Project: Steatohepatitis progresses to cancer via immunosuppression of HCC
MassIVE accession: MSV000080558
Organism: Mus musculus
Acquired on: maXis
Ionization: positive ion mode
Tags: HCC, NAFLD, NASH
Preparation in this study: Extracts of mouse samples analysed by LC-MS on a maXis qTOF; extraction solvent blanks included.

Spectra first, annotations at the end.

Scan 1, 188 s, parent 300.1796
219.1372 100 C14H19O2+
189.1267 22 C13H17O+
180.1001 18 C10H14NO2+
220.1411 17
177.0917 15
283.1541 15 C15H23O5+
235.1312 13 C14H19O3+
178.0974 11 C11H14O2+•
265.1424 11 C15H21O4+
165.0919 8
Scan 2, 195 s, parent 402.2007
140.0704 100 C7H10NO2+
287.1381 46 C16H19N2O3+
116.0704 31 C5H10NO2+
112.0750 26 C6H10NO+
259.1416 23 C15H19N2O2+
288.1400 15
402.2066 11
400.2275 10
369.2378 8
86.0974 7 C5H12N+
Scan 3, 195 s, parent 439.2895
439.2899 100 precursor
327.1898 62 C16H27N2O5+
211.1441 58 C11H19N2O2+
116.0704 43 C5H10NO2+
324.2250 41 C17H30N3O3+
183.1481 39 C10H19N2O+
228.1221 36 C11H18NO4+
200.1290 32 C10H18NO3+
215.1393 31 C10H19N2O3+
86.0974 26
Scan 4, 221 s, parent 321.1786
321.1775 100 precursor
303.1686 54 C17H23N2O3+
148.0768 38
168.1019 37 C9H14NO2+
194.0784 33
319.1639 31
178.0876 28
166.0865 28 C9H12NO2+
150.0917 27 C9H12NO+
301.1509 27
Scan 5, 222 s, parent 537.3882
537.3892 100 precursor
501.3685 13 C30H49N2O4+
535.3710 12
519.3812 11 C30H51N2O5+
129.1020 10 C6H13N2O+
130.0856 7 C6H12NO2+
147.1129 6 C6H15N2O2+
520.3802 5
84.0823 5
535.3153 4
Scan 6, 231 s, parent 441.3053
215.1378 100 C10H19N2O3+
441.3077 25 precursor
199.1795 10 C11H23N2O+
216.1397 6
86.0967 6 C5H12N+
227.1733 4 C12H23N2O2+
439.1769 4
439.2352 3
116.0696 3
324.2298 3
Scan 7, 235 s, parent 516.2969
480.2755 100 C26H42NO5S+
126.0220 34 C2H8NO3S+
462.2654 31 C26H40NO4S+
481.2785 24
337.2501 19 C24H33O+
498.2831 18
516.2904 12
482.2849 9
355.2614 9 C24H35O2+
463.2720 8 C23H43O7S+
Scan 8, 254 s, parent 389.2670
371.2561 100 C24H35O3+
389.2665 54 precursor
353.2456 53 C24H33O2+
372.2617 23
335.2353 15 C24H31O+
354.2494 12
157.1012 5 C12H13+
355.2585 5
387.2547 5
211.1463 5 C16H19+

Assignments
1 (300.1796): Ion C15H26NO5+, likely [M+NH4]+ of C15H22O5; structure open.
2 (402.2007): Ion C21H28N3O5+, likely [M+H]+ of C21H27N3O5; structure open. Likely class: Polypeptides.
Ranked candidates for C21H27N3O5 [M+H]+: 0.23 CC(=O)N1CCCC1C(=O)NC(Cc1ccccc1)C(=O)N1CCCC1C(=O)O (in silico); 0.77 none of these
3 (439.2895): Ion C22H39N4O5+, likely [M+H]+ of C22H38N4O5; structure open. Likely class: Polypeptides.
Ranked candidates for C22H38N4O5 [M+H]+: 0.05 CCC(C)C(N)C(=O)N1CCCC1C(=O)NC(CC(C)C)C(=O)N1CCCC1C(=O)O (in silico); 0.04 CC(C)CC(N)C(=O)N1CCCC1C(=O)NC(CC(C)C)C(=O)N1CCCC1C(=O)O (in silico); 0.03 CCC(C)C(NC(=O)C1CCCN1C(=O)C(N)CC(C)C)C(=O)N1CCCC1C(=O)O (in silico); 0.88 none of these
4 (321.1786): Ion C17H25N2O4+, likely [M+H]+ of C17H24N2O4; structure open.
5 (537.3882): Ion formula C30H53N2O6+; adduct and structure open. Likely class: Steroids and steroid derivatives.
Ranked candidates for C30H52N2O6 [M+H]+: 0.05 CC(CCC(=O)NCCCCC(N)C(=O)O)C1CCC2C3C(O)C(O)C4CC(O)CCC4(C)C3CCC12C (in silico); 0.05 Lys-CA, CC(CCC(=O)NC(CCCCN)C(=O)O)C1CCC2C3C(O)CC4CC(O)CCC4(C)C3CC(O)C12C; 0.03 Lys-bMCA, CC(CCC(=O)NC(CCCCN)C(=O)O)C1CCC2C3C(O)C(O)C4CC(O)CCC4(C)C3CCC12C (in silico); 0.03 CC(CCC(=O)NC(CCCCN)C(=O)O)C1CCC2C3C(O)CC4C(O)C(O)CCC4(C)C3CCC12C (in silico); 0.84 none of these
6 (441.3053): Ion C22H41N4O5+, likely [M+H]+ of C22H40N4O5; structure open. Likely class: Polypeptides.
Ranked candidates for C22H40N4O5 [M+H]+: 0.05 CC(C)CC(N)C(=O)NC(CC(C)C)C(=O)N1CCCC1C(=O)NC(C(=O)O)C(C)C (in silico); 0.03 CCC(C)C(NC(=O)C(N)CC(C)C)C(=O)N1CCCC1C(=O)NC(C(=O)O)C(C)C (in silico); 0.03 CCC(C)C(N)C(=O)NC(CC(C)C)C(=O)N1CCCC1C(=O)NC(C(=O)O)C(C)C (in silico); 0.89 none of these
7 (516.2969): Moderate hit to taurohyocholic acid, CC(CCC(=O)NCCS(=O)(=O)O)C1CCC2C3C(O)C(O)C4CC(O)CCC4(C)C3CCC12C; C26H45NO7S as [M+H]+. The formula is firmer than the structure. Compound class: Lipids and lipid-like molecules > Steroids and steroid derivatives.
8 (389.2670): Ion formula C24H37O4+; adduct and structure open. Likely class: Steroids and steroid derivatives.
